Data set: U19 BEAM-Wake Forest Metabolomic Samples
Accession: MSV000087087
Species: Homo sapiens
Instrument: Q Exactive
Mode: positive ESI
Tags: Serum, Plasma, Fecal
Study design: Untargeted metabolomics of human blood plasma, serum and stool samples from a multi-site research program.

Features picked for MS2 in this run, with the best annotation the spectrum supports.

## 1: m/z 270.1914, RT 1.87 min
59.0497:16[C3H7O+] 79.0660:3 85.0286:5[C4H5O2+] 87.0442:4 89.0598:100[C4H9O2+] 90.0632:3 103.0755:5[C5H11O2+] 104.9925:4 133.0863:38[C6H13O3+] 147.1020:7[C7H15O3+] 151.0968:9[C6H15O4+] 177.1126:9[C8H17O4+ (C3H11NO2 lost)] 191.1285:3 253.1649:32[C11H25O6+ (NH3 lost)]
Assignment: Ion C11H28NO6+, likely [M+NH4]+ of C11H24O6; structure open. Class: Organooxygen compounds. Confidence 0.97.
Structure candidates for C11H24O6 [M+NH4]+, most likely first: CC(CO)OCCOCCOCCOCCO (in silico): 10% | CC(O)COCCOCCOCCOCCO: 10% | 2,5,8,11,14-Pentaoxahexadecan-16-ol, COCCOCCOCCOCCOCCO: 7% | none of these: 73%

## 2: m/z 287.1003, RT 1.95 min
123.0531:13[C4H8N2NaO+] 124.0372:1 151.0480:7[C5H8N2NaO2+] 152.0321:8[C5H7NNaO3+] 159.0415:1 169.0584:6[C5H10N2NaO3+] 181.8676:1 230.9671:1 241.0951:1 242.0789:4 269.0912:1 270.0739:19[C13H13NNaO4+ (NH3 lost)] 271.0771:3 287.1004:100[C13H16N2NaO4+ precursor]
Assignment: [M+Na]+ of Phenylacetylglutamine (C13H16N2O4); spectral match. OC(=O)C(CCC(N)=O)NC(=O)Cc1ccccc1. Class: Organic acids and derivatives > Carboxylic acids and derivatives.

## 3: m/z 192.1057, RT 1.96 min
58.0657:8[C3H8N+] 59.0496:48[C3H7O+] 61.0111:20[C2H5S+] 69.0702:95[C5H9+] 73.0652:12[C4H9O+] 87.0267:11[C4H7S+] 97.0649:25[C6H9O+ (C2H9NOS lost)] 115.0756:75[C6H11O2+ (C2H7NS lost)] 116.0792:7 128.0197:15 135.0446:16 175.0790:100[C8H15O2S+ (NH3 lost)] 176.0827:8 192.1031:8
Assignment: The ion is C8H18NO2S+. Confidence 1.00.

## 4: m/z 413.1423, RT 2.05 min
120.0659:17[C4H10NO3+] 136.0623:100[C5H6N5+] 137.0654:8 143.0084:5 162.0411:73[C6H4N5O+] 174.9475:5 175.0344:10 188.0488:5 215.8070:5 281.0994:76[C10H13N6O4+] 282.1027:10 302.6834:5 355.9599:6 387.9177:5
Assignment: Tentative: N6-Threonylcarbamoyladenosine (C15H20N6O8, [M+H]+), CC(O)C(NC(=O)Nc1ncnc2c1ncn2C1OC(CO)C(O)C1O)C(=O)O, or a close isomer. Compound class: Nucleosides, nucleotides, and analogues / Purine nucleosides.

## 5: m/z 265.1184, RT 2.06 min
83.0605:4[C4H7N2+] 84.0445:18[C4H6NO+] 85.0285:5 91.0543:13[C7H7+ benzyl/tropylium] 101.0711:3[C4H9N2O+] 129.0662:13[C5H9N2O2+] 130.0503:100[C5H8NO3+ (piece *C(CCC(N)=O)C(=O)O)] 131.0536:6 136.0761:16[C8H10NO+ (piece *NC(=O)Cc1ccccc1)] 137.0793:1 147.0767:12[C5H11N2O3+ (piece *NC(CCC(N)=O)C(=O)O)] 247.1084:1[C13H15N2O3+ (H2O lost)] 248.0917:2[C13H14NO4+ (NH3 lost)] 265.1177:3[C13H17N2O4+ precursor]
Assignment: Phenylacetylglutamine, C13H16N2O4, [M+H]+, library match (level 2). SMILES NC(=O)CCC(NC(=O)Cc1ccccc1)C(=O)O. (Carboxylic acids and derivatives)

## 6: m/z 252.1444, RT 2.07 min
59.0497:8[C3H7O+] 69.0702:15[C5H9+] 85.0285:65[C4H5O2+] 86.0319:4 89.0600:3 90.9767:8 103.0391:15[C4H7O3+] 103.0755:6[C5H11O2+] 105.0915:2 131.0343:100[C5H7O4+] 132.0376:6 199.0969:3 217.1072:99[C10H17O5+ (H2O + NH3 lost)] 218.1108:15
Assignment: Ion C10H22NO6+, likely [M+NH4]+ of C10H18O6; structure open. Confidence 0.99.

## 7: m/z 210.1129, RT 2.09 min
59.0497:23[C3H7O+] 82.0654:7[C5H8N+] 100.0758:13[C5H10NO+] 124.0398:8[C6H6NO2+ (C5H10O lost)] 129.0185:6 140.1075:20[C8H14NO+ (C3H2O2 lost)] 152.0709:13[C8H10NO2+ (C3H6O lost)] 164.1071:13[C10H14NO+ (CH2O2 lost)] 166.0864:11[C9H12NO2+ (C2H4O lost)] 168.1022:14[C9H14NO2+ (C2H2O lost)] 182.1179:11[C10H16NO2+ (CO lost)] 192.1026:19[C11H14NO2+ (H2O lost)] 193.0867:5[C11H13O3+ (NH3 lost)] 210.1128:100[C11H16NO3+ precursor]
Assignment: The ion is C11H16NO3+. Confidence 0.99.

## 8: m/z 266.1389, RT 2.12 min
60.0813:7[C3H10N+ protonated trimethylamine] 85.0285:100[C4H5O2+ acylcarnitine marker] 86.0319:4 105.0336:7[C7H5O+ benzoyl] 113.9639:2 123.0443:2[C7H7O2+ (piece *OC(=O)c1ccccc1)] 130.0503:3 144.1022:2[C7H14NO2+] 207.0656:17[C11H11O4+ (piece *CC(CC(=O)O)OC(=O)c1ccccc1)] 208.0689:2 266.1388:31[C14H20NO4+ precursor]
Assignment: Putatively Benzoyl-carnitine (C14H20NO4, [M]+): C(=O)(OC(CC(=O)O)C[N+](C)(C)C)c1ccccc1 Regioisomers cannot be ruled out by MS2. Compound class: Benzene and substituted derivatives.

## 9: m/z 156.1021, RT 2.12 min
67.0546:24[C5H7+ (C3H7NO2 lost)] 78.9972:3 93.0700:8[C7H9+ (CH5NO2 lost)] 95.0856:27[C7H11+ (CH3NO2 lost)] 97.0077:5 106.9921:17 110.0715:3 111.0806:9[C7H11O+ (CH3NO lost)] 125.0028:14 126.9557:5 133.9504:4 139.0758:100[C8H11O2+ (NH3 lost)] 140.0791:9 156.1021:18[C8H14NO2+ precursor]
Assignment: The ion is C8H14NO2+. Confidence 0.98.

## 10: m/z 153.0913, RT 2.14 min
55.9349:6 57.0340:8[C3H5O+ (C6H8O lost)] 72.9374:7 91.0543:5[C7H7+ (C2H6O2 lost)] 93.0700:100[C7H9+ (C2H4O2 lost)] 94.0732:6 107.0856:5[C8H11+ (CH2O2 lost)] 111.0806:45[C7H11O+ (C2H2O lost)] 113.9639:20 128.9510:14 130.0172:9 131.9746:5 135.0808:15[C9H11O+ (H2O lost)] 153.0912:50[C9H13O2+ precursor]
Assignment: The ion is C9H13O2+. Confidence 0.99.

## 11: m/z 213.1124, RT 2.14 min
83.0492:6[C5H7O+] 88.0758:14 93.0700:6[C7H9+] 95.0492:17[C6H7O+] 107.0857:11[C8H11+] 117.0701:12[C9H9+ (C2H8O4 lost)] 131.0860:20[C10H11+ (CH6O4 lost)] 149.0962:23[C10H13O+ (CH2O2 + H2O lost)] 149.9613:6 159.0806:22[C11H11O+ (3 H2O lost)] 177.0913:100[C11H13O2+ (2 H2O lost)] 178.0946:15 195.1022:33[C11H15O3+ (H2O lost)] 213.1125:22[C11H17O4+ precursor]
Assignment: The ion is C11H17O4+. Confidence 1.00.

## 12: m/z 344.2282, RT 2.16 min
73.0651:1 87.0442:2 89.0598:100[C4H9O2+] 90.0631:5 133.0863:64[C6H13O3+] 134.0897:5 177.1124:11[C8H17O4+] 221.1385:2 239.1490:3 283.1755:2 327.2015:24[C14H31O8+ (NH3 lost)] 328.2057:4
Assignment: [M+NH4]+ of C14H30O8: heptaethylene glycol, OCCOCCOCCOCCOCCOCCOCCO, or an isomer much like it. Class: Organooxygen compounds. Confidence 0.98.
Structure candidates for C14H30O8 [M+NH4]+, most likely first: heptaethylene glycol, OCCOCCOCCOCCOCCOCCOCCO: 48% | none of these: 52%

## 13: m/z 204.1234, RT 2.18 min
60.0449:9 81.0701:12[C6H9+] 109.0650:33[C7H9O+ (C2H9NO3 lost)] 123.0807:29[C8H11O+ (CH7NO3 lost)] 137.0601:100[C8H9O2+ (CH9NO2 lost)] 138.0635:5 141.0914:10[C8H13O2+ (CH5NO2 lost)] 146.0604:6 151.0756:26[C9H11O2+ (2 H2O + NH3 lost)] 163.9402:7 169.0861:33[C9H13O3+ (H2O + NH3 lost)] 173.0813:6[C8H13O4+ (CH5N lost)] 187.0969:29[C9H15O4+ (NH3 lost)] 188.0710:9
Assignment: Ion C9H18NO4+, likely [M+NH4]+ of C9H14O4; structure open. Confidence 0.96.

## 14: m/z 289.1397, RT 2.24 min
70.0291:15[C3H4NO+] 86.0965:100[C5H12N+] 88.0394:16[C3H6NO2+] 90.9767:10 111.0441:5[C6H7O2+] 130.0502:8[C5H8NO3+] 132.1024:30[C6H14NO2+] 155.1173:5[C8H15N2O+] 158.0447:14[C6H8NO4+] 169.0862:6[C9H13O3+] 175.0345:8[C5H7N2O5+] 201.1237:16[C9H17N2O3+ (C3H4O3 lost)] 225.1232:7[C11H17N2O3+ (CH2O2 + H2O lost)] 247.1293:5[C10H19N2O5+ (C2H2O lost)]
Assignment: Ion C12H21N2O6+, likely [M+H]+ of C12H20N2O6; structure open. Class: Carboxylic acids and derivatives. Confidence 0.98.

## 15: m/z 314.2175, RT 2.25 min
59.0497:7[C3H7O+] 87.0442:4[C4H7O2+] 89.0598:100[C4H9O2+] 90.0632:4 103.0756:3 131.0708:2 133.0863:55[C6H13O3+] 134.0895:4 147.1018:7[C7H15O3+] 177.1125:9 191.1281:4 195.1232:8[C8H19O5+] 297.1909:22[C13H29O7+ (NH3 lost)] 298.1944:3
Assignment: Ion C13H32NO7+, likely [M+NH4]+ of C13H28O7; structure open. Class: Organooxygen compounds. Confidence 1.00.
Structure candidates for C13H28O7 [M+NH4]+, most likely first: hexaethylene glycol monomethyl ether, COCCOCCOCCOCCOCCOCCO: 30% | OCCCOCCOCCOCCOCCOCCO: 25% | CC(O)COCCOCCOCCOCCOCCO: 7% | none of these: 38%

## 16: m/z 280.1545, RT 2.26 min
60.0813:11[C3H10N+ protonated trimethylamine] 85.0286:100[C4H5O2+ acylcarnitine marker] 86.0318:4 91.0544:6[C7H7+ benzyl/tropylium] 108.0445:2 124.0872:3 125.0904:1 144.1020:2[C7H14NO2+] 156.0120:1 204.0444:5 206.0392:1 208.0268:1 221.0807:6[C12H13O4+ (piece *CC(CC(=O)O)OC(=O)Cc1ccccc1)] 280.1545:47[C15H22NO4+ precursor]
Assignment: C15H22NO4, seen as [M]+. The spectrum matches Phenylacetyl-carnitine, c1ccc(CC(=O)OC(CC(=O)O)C[N+](C)(C)C)cc1 (MSI level 2).

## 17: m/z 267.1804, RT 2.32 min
59.0496:80[C3H7O+] 87.0443:5[C4H7O2+] 89.0598:100[C4H9O2+] 90.0633:3 101.0599:9[C5H9O2+] 103.0755:33[C5H11O2+] 113.9639:22 117.0550:3 131.9749:3 133.0863:31[C6H13O3+] 140.0012:5 147.1019:20[C7H15O3+] 151.0972:5[C6H15O4+] 267.1808:3[C12H27O6+ precursor]
Assignment: Ion C12H27O6+, likely [M+H]+ of C12H26O6; structure open. Class: Organooxygen compounds. Confidence 0.98.
Structure candidates for C12H26O6 [M+H]+, most likely first: CC(O)COCCOCCOCCOCC(C)O: 8% | CC(CO)OCCOCCOCCOC(C)CO: 5% | OCCCOCCOCCOCCOCCCO: 5% | CC(CO)OCC(C)OCCOCCOCCO (in silico): 4% | CC(O)COC(C)COCCOCCOCCO (in silico): 3% | none of these: 75%

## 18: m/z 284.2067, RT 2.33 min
59.0496:58[C3H7O+] 87.0442:4[C4H7O2+] 89.0598:100[C4H9O2+] 90.0631:5 101.0598:7[C5H9O2+] 103.0755:49[C5H11O2+] 107.0703:4[C4H11O3+] 133.0863:42[C6H13O3+] 147.1019:36[C7H15O3+] 151.0968:8[C6H15O4+] 165.1122:7[C7H17O4+] 191.1284:7[C9H19O4+ (C3H11NO2 lost)] 267.1802:45[C12H27O6+ (NH3 lost)] 268.1836:7
Assignment: Ion C12H30NO6+, likely [M+NH4]+ of C12H26O6; structure open. Class: Organooxygen compounds. Confidence 1.00.
Structure candidates for C12H26O6 [M+NH4]+, most likely first: CC(CO)OCC(C)OCCOCCOCCO (in silico): 5% | CC(O)COC(C)COCCOCCOCCO (in silico): 5% | COCCOCCOCCOCCOC(C)CO: 3% | none of these: 87%

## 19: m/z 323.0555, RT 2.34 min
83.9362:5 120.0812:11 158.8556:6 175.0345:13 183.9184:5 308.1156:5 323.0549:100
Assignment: Unassigned.

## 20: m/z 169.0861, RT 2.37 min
67.0546:10[C5H7+] 79.0545:39[C6H7+ (C3H6O3 lost)] 81.0701:62[C6H9+ (C3H4O3 lost)] 95.0856:100[C7H11+ (C2H2O3 lost)] 105.0701:22[C8H9+ (CH2O2 + H2O lost)] 109.0650:49[C7H9O+ (C2H4O2 lost)] 111.0443:20[C6H7O2+ (C3H6O lost)] 123.0807:98[C8H11O+ (CH2O2 lost)] 124.0840:13 127.0756:12[C7H11O2+ (C2H2O lost)] 128.0195:11 128.9714:10 151.0756:21[C9H11O2+ (H2O lost)] 169.0862:26[C9H13O3+ precursor]
Assignment: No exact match. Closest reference: Terrein, CCCC1CC(=O)C(=O)C1=O ([M+H]+ 155.0703), shifted by +14.0157 (+CH2). So [M+H]+ of C9H12O3. The scaffold is a hypothesis.

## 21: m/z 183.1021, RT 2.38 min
72.9374:7 81.0701:19[C6H9+] 99.0441:8[C5H7O2+ (C5H8O lost)] 109.0650:100[C7H9O+ (C3H6O2 lost)] 113.9639:42 114.9565:9 115.9643:6 116.9721:6 117.9799:13 123.0807:8[C8H11O+ (C2H4O2 lost)] 131.9746:7 137.0965:7[C9H13O+ (CH2O2 lost)] 141.9589:12 165.0912:9[C10H13O2+ (H2O lost)]
Assignment: The ion is C10H15O3+. Confidence 1.00.

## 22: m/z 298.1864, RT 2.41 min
59.0496:29[C3H7O+] 87.0444:6[C4H7O2+] 89.0598:35[C4H9O2+] 91.8890:6 103.0391:100[C4H7O3+] 103.0754:11[C5H11O2+] 104.0423:10 117.0548:34[C5H9O3+] 119.0704:4[C5H11O3+] 147.0654:15[C6H11O4+] 147.1017:6[C7H15O3+] 182.8268:4 265.9651:4 281.1606:8[C12H25O7+ (NH3 lost)]
Assignment: Ion C12H28NO7+, likely [M+NH4]+ of C12H24O7; structure open. Class: Carboxylic acids and derivatives. Confidence 0.99.
Structure candidates for C12H24O7 [M+NH4]+, most likely first: COCCOCCOCCOCCOCC(=O)OC: 25% | COCCOCCOCCOCC(=O)OCCOC (in silico): 7% | none of these: 68%

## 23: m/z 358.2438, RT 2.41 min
59.0496:6[C3H7O+] 87.0442:5[C4H7O2+] 89.0598:100[C4H9O2+] 90.0631:4 103.0755:3 131.0706:4 133.0863:61[C6H13O3+] 134.0895:3 147.1020:5[C7H15O3+] 177.1124:14[C8H17O4+] 191.1281:4[C9H19O4+] 239.1485:6[C10H23O6+] 341.2167:16[C15H33O8+ (NH3 lost)] 342.2203:4
Assignment: Ion C15H36NO8+, likely [M+NH4]+ of C15H32O8; structure open. Class: Organooxygen compounds. Confidence 0.99.
Structure candidates for C15H32O8 [M+NH4]+, most likely first: COCCOCCOCCOCCOCCOCCOCCO: 30% | OCCCOCCOCCOCCOCCOCCOCCO: 19% | CC(O)COCCOCCOCCOCCOCCOCCO: 17% | CC(CO)OCCOCCOCCOCCOCCOCCO (in silico): 3% | none of these: 31%

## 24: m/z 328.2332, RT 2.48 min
59.0496:32[C3H7O+] 87.0442:5[C4H7O2+] 89.0598:100[C4H9O2+] 90.0632:5 101.0598:5[C5H9O2+] 103.0755:22[C5H11O2+] 133.0863:49[C6H13O3+] 134.0895:4 147.1018:26[C7H15O3+] 177.1125:5[C8H17O4+] 191.1281:7 209.1387:4[C9H21O5+] 311.2065:24[C14H31O7+ (NH3 lost)] 312.2099:5
Assignment: Ion C14H34NO7+, likely [M+NH4]+ of C14H30O7; structure open. Class: Organooxygen compounds. Confidence 0.98.
Structure candidates for C14H30O7 [M+NH4]+, most likely first: OCCCOCCOCCOCCOCCOCCCO: 10% | OCCCOCCCOCCOCCOCCOCCO (in silico): 5% | CC(O)COC(C)COCCOCCOCCOCCO (in silico): 4% | none of these: 81%

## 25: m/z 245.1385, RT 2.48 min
79.0545:9[C6H7+] 81.0701:18[C6H9+] 95.0856:24[C7H11+] 105.0701:12[C8H9+] 123.0807:100[C8H11O+] 124.0832:6 124.0880:8 141.0914:24[C8H13O2+] 151.0756:47[C9H11O2+ (C3H10O3 lost)] 169.0861:16[C9H13O3+ (C3H8O2 lost)] 181.9663:6 187.0969:24[C9H15O4+ (C3H6O lost)] 204.9824:8 227.1278:37[C12H19O4+ (H2O lost)]
Assignment: Ion C12H21O5+, likely [M+H]+ of C12H20O5; structure open. Confidence 0.72.

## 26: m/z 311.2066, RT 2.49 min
59.0496:35[C3H7O+] 87.0442:5[C4H7O2+] 89.0598:100[C4H9O2+] 101.0598:6[C5H9O2+] 103.0393:3 103.0755:20[C5H11O2+] 117.0548:4 133.0862:34[C6H13O3+] 147.1018:18[C7H15O3+] 164.9861:6 177.1122:3 182.9967:4 191.1282:3 195.1233:4
Assignment: Ion C14H31O7+, likely [M+H]+ of C14H30O7; structure open. Class: Organooxygen compounds. Confidence 0.99.
Structure candidates for C14H30O7 [M+H]+, most likely first: CC(O)COC(C)COCCOCCOCCOCCO (in silico): 8% | CC(CO)OCC(C)OCCOCCOCCOCCO (in silico): 7% | CC(O)COCCOCCOCCOCCOCC(C)O (in silico): 3% | none of these: 82%

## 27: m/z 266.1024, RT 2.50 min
59.0496:7 69.0523:3 73.0650:6 84.0445:31[C4H6NO+] 89.0598:4 91.0543:35[C7H7+ benzyl/tropylium] 91.8893:4 95.0857:5 101.0600:6 102.0550:17[C4H8NO2+] 110.0980:3 123.0807:6 130.0503:100[C5H8NO3+] 148.0608:31[C5H10NO4+ (piece *NC(CCC(=O)O)C(=O)O)]
Assignment: Putatively N-Phenylacetylglutamic acid (C13H15NO5, [M+H]+): O=C(O)CCC(NC(=O)Cc1ccccc1)C(=O)O. (Organic acids and derivatives > Carboxylic acids and derivatives)

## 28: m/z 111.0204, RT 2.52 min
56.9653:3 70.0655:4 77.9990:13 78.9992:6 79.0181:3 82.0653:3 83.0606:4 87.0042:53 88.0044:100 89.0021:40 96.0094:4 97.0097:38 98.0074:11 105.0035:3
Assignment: Unassigned.

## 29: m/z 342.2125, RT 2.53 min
59.0496:30[C3H7O+] 87.0442:8[C4H7O2+] 89.0598:31[C4H9O2+] 101.0597:4[C5H9O2+] 103.0391:100[C4H7O3+] 103.0754:11[C5H11O2+] 104.0425:5 117.0548:22[C5H9O3+] 119.0706:4 133.0864:7[C6H13O3+] 147.0655:12[C6H11O4+] 147.1018:9[C7H15O3+] 161.0809:4 325.1859:10[C14H29O8+ (NH3 lost)]
Assignment: Ion C14H32NO8+, likely [M+NH4]+ of C14H28O8; structure open. Class: Carboxylic acids and derivatives. Confidence 1.00.
Structure candidates for C14H28O8 [M+NH4]+, most likely first: COCCOCCOCCOCCOCCOCC(=O)OC: 48% | COCCOCCOCCOCCOCCOCCC(=O)O: 4% | none of these: 48%

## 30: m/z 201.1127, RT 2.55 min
79.0544:5[C6H7+] 81.0700:7[C6H9+] 95.0856:17[C7H11+] 105.0700:23[C8H9+ (C2H8O4 lost)] 106.0733:2 123.0806:100[C8H11O+ (C2H6O3 lost)] 124.0840:10 128.9510:2 133.0651:8[C9H9O+ (CH8O3 lost)] 141.0913:2 151.0755:100[C9H11O2+ (CH6O2 lost)] 152.0788:11 169.0861:2 183.1019:5[C10H15O3+ (H2O lost)]
Assignment: Ion C10H17O4+, likely [M+H]+ of C10H16O4; structure open. Confidence 0.93.
Structure candidates for C10H16O4 [M+H]+, most likely first: COC(=O)C1C(CC=O)CC(O)C1C: 13% | COC(=O)C1CC2CCC1C(O)C2O: 5% | 2-(4-methoxycarbonylcyclohexyl)acetic acid, COC(=O)C1CCC(CC(=O)O)CC1: 4% | methyl 5-(5-oxooxolan-2-yl)pentanoate, COC(=O)CCCCC1CCC(=O)O1: 3% | none of these: 75%
